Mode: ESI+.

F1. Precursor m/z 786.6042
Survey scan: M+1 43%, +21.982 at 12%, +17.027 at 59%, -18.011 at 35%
86.097	6 = C5H12N+
91.947	2
114.115	2
162.957	4
184.074	100 = C5H15NO4P+
347.308	2
470.796	2
579.898	2
579.982	5
645.579	7
727.501	2
780.060	2
Assignment: The ion is C44H85NO8P+. Likely class: Glycerophospholipids. Confidence 1.00. Retention time: 11.4 min. Energy setting: 25.

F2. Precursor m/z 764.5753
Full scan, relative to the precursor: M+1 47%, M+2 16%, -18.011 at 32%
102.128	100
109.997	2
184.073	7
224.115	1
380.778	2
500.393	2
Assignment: Unassigned. Retention time: 11.4 min. Energy setting: 25.

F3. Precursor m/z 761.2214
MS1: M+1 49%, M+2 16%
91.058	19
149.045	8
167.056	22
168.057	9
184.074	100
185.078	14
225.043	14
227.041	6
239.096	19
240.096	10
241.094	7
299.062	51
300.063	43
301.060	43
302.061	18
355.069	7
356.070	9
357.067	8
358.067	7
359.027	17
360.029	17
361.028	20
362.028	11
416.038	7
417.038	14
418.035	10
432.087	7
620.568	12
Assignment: Not annotated. Retention time: 11.4 min. Energy setting: 25.

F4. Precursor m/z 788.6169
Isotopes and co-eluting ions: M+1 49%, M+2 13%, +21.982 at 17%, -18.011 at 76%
86.097	5 = C5H12N+
125.000	2
184.074	100 = C5H15NO4P+
788.615	3 = precursor
Assignment: [M+H]+ of PC 36:1, C44H86NO8P. Confidence 0.95. Retention time: 11.5 min. Energy setting: 25.

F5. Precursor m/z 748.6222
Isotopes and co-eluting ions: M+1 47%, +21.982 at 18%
86.097	4
125.000	1
184.074	100 = C5H15NO4P+
748.627	3 = precursor
Assignment: Ion C42H87NO7P+, likely [M+H]+ of C42H86NO7P; structure open. Likely class: Glycerophospholipids. Confidence 1.00. Retention time: 11.6 min. Energy setting: 25.

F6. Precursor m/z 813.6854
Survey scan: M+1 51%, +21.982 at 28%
86.097	5 = C5H12N+
125.000	2
184.074	100 = C5H15NO4P+
Assignment: [M+H]+ of SM 42:2;O2, C47H93N2O6P. Confidence 0.97. Retention time: 11.6 min. Energy setting: 25.

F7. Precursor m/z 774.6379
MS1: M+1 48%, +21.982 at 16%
86.097	3
125.000	2
167.980	1
184.074	100 = C5H15NO4P+
774.642	2 = precursor
Assignment: [M+H]+ of PC O-36:1, C44H88NO7P. Confidence 0.99. Retention time: 11.6 min. Energy setting: 25.

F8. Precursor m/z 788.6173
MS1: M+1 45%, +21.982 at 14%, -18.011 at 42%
86.097	4 = C5H12N+
125.000	2
184.074	100 = C5H15NO4P+
185.077	2
788.619	3 = precursor
Assignment: [M+H]+ of PC 36:1, C44H86NO8P. Confidence 0.95. Retention time: 11.6 min. Energy setting: 25.

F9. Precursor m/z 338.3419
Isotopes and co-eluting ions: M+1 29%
81.071	13 = C6H9+
83.086	31 = C6H11+
84.081	15 = C5H10N+
88.113	40 = C5H14N+
95.086	14 = C7H11+
97.065	8 = C6H9O+
97.102	26 = C7H13+
100.076	11 = C5H10NO+
107.087	9 = C8H11+
109.102	18 = C8H13+
111.117	18 = C8H15+
114.092	12 = C6H12NO+
121.101	12 = C9H13+
123.117	11 = C9H15+
135.118	13 = C10H15+
143.877	8
177.165	7 = C13H21+
303.305	27 = C22H39+ (loss of H2O + NH3)
321.316	24 = C22H41O+ (loss of NH3)
338.343	100 = precursor
Assignment: The ion is C22H44NO+. Likely class: Fatty Acyls. Confidence 1.00. Retention time: 11.7 min. Energy setting: 25.

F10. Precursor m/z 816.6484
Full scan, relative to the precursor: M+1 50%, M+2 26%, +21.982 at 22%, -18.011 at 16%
86.097	5 = C5H12N+
125.000	2
184.074	100 = C5H15NO4P+
185.077	4
186.078	3
816.649	3 = precursor
Assignment: Fragments are those of a phosphatidylcholine. Mass fits PC 38:1, C46H90NO8P, as [M+H]+. Retention time: 11.7 min. Energy setting: 25.

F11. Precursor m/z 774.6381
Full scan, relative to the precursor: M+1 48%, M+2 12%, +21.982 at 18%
86.097	4 = C5H12N+
104.107	1
125.000	2
184.074	100 = C5H15NO4P+
774.638	2 = precursor
Assignment: [M+H]+ of PC O-36:1, C44H88NO7P. Confidence 0.99. Retention time: 11.7 min. Energy setting: 25.

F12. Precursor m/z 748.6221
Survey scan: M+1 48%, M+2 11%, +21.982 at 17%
86.097	4 = C5H12N+
104.107	1
125.000	2
184.074	100 = C5H15NO4P+
748.626	3 = precursor
Assignment: [M+H]+ of PC O-34:0, C42H86NO7P. Confidence 0.98. Retention time: 11.7 min. Energy setting: 25.

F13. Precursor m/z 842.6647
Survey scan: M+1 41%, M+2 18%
86.097	4 = C5H12N+
125.000	2
184.074	100 = C5H15NO4P+
774.533	3
842.659	3 = precursor
Assignment: Ion C48H93NO8P+, likely [M+H]+ of C48H92NO8P; structure open. Likely class: Glycerophospholipids. Confidence 1.00. Retention time: 11.7 min. Energy setting: 25.

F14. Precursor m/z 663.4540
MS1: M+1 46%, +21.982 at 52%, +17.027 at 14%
83.922	2
172.999	2
183.039	2
275.217	2
342.309	3
383.143	4 = C22H24O4P+
439.204	23
495.267	100
551.329	63 = C34H48O4P+
607.393	40 = C38H56O4P+ (loss of C4H8)
645.665	11
663.449	7 = precursor
Assignment: [M+H]+ of Tris(2,4-di-tert-butylphenyl)phosphate (C42H63O4P); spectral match. CC(C)(C)c1ccc(OP(=O)(Oc2ccc(C(C)(C)C)cc2C(C)(C)C)Oc2ccc(C(C)(C)C)cc2C(C)(C)C)c(C(C)(C)C)c1. Class: Organic phosphoric acids and derivatives. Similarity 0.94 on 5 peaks. Retention time: 11.7 min. Energy setting: 25.

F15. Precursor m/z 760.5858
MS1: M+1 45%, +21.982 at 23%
86.097	4 = C5H12N+
106.097	1
125.001	2
139.943	1
184.074	100 = C5H15NO4P+
223.007	1
299.063	3
301.061	2
432.425	2
471.662	1
706.791	2
760.594	2 = precursor
Assignment: Lipid: PC 34:1 (C42H82NO8P, [M+H]+). Retention time: 11.7 min. Energy setting: 25.

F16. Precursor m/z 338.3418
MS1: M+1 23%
79.061	6
81.071	21 = C6H9+
83.082	9
83.086	36 = C6H11+
84.081	43 = C5H10N+
85.102	21 = C6H13+
88.113	93 = C5H14N+
95.086	15 = C7H11+
97.102	29 = C7H13+
100.077	7 = C5H10NO+
109.101	9 = C8H13+
111.117	11 = C8H15+
114.092	7 = C6H12NO+
121.102	13 = C9H13+
135.117	14 = C10H15+
149.132	15 = C11H17+
163.148	8 = C12H19+
179.956	8
196.081	6
230.169	7
250.906	6
303.305	23
321.315	25
338.345	100 = precursor
Assignment: The ion is C22H44NO+. Likely class: Fatty Acyls. Confidence 1.00. Retention time: 11.8 min. Energy setting: 25.

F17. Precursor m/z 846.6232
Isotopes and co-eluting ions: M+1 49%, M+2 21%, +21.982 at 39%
81.071	7 = C6H9+
83.086	4 = C6H11+
95.086	9 = C7H11+
97.102	5 = C7H13+
109.102	6 = C8H13+
111.118	3
121.102	3
135.117	4
184.075	4
265.253	3
505.476	3
661.614	100
Assignment: phosphatidylserine; PS 40:1; C46H88NO10P; [M+H]+. Only the total of carbons and double bonds is known. Retention time: 11.8 min. Energy setting: 25.

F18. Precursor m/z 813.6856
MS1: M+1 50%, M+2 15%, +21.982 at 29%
86.097	4 = C5H12N+
125.000	2
146.982	1
184.074	100 = C5H15NO4P+
Assignment: Ion C47H94N2O6P+, likely [M+H]+ of C47H93N2O6P; structure open. Likely class: Sphingolipids. Confidence 0.99. Retention time: 11.8 min. Energy setting: 25.

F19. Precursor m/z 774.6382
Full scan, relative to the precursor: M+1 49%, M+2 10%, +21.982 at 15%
86.097	4
125.000	2
184.074	100 = C5H15NO4P+
Assignment: [M+H]+ of PC O-36:1, C44H88NO7P. Confidence 0.99. Retention time: 11.8 min. Energy setting: 25.

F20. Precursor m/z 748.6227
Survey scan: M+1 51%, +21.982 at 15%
86.097	4
104.108	1
125.000	2
184.074	100 = C5H15NO4P+
185.077	1
748.614	2
Assignment: Level 3: PC O-34:0 | C42H86NO7P | [M+H]+. Only the total of carbons and double bonds is known. Retention time: 11.8 min. Energy setting: 25.

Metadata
Source: Homo sapiens
Mass spectrometer: Thermo Q Exactive Orbitrap
Run details: a blank or control run
Sample: genotype: control shRNA (shNC); strain: RCC4; extract: methanol-chloroform lipid extraction; medium: DMEM with 10% fetal bovine serum; material: renal cancer cells; method: positive ion mode
Dataset: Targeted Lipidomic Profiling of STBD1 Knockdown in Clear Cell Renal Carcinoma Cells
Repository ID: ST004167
